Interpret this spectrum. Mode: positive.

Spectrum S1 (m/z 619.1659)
163.0391 ... 100 C9H7O3+; 457.1132 ... 49 C23H21O10+; 249.0758 ... 19 C13H13O5+; 205.0497 ... 19 C11H9O4+; 135.0443 ... 18 C8H7O2+; 145.0285 ... 15 C9H5O2+; 117.0338 ... 10 C8H5O+; 295.0815 ... 10 C14H15O7+; 167.0704 ... 8 C9H11O3+; 89.0392 ... 5 C7H5+; 107.0496 ... 4; 175.0756 ... 4; 231.0651 ... 3; 153.0183 ... 3
Result: C29H31O15+; most likely C29H30O15 as [M+H]+. No structure assigned. (p = 0.92). Collision energy 27.5.

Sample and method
Organism listed for the study: Phyllostachys edulis
MS platform: Q Exactive
Data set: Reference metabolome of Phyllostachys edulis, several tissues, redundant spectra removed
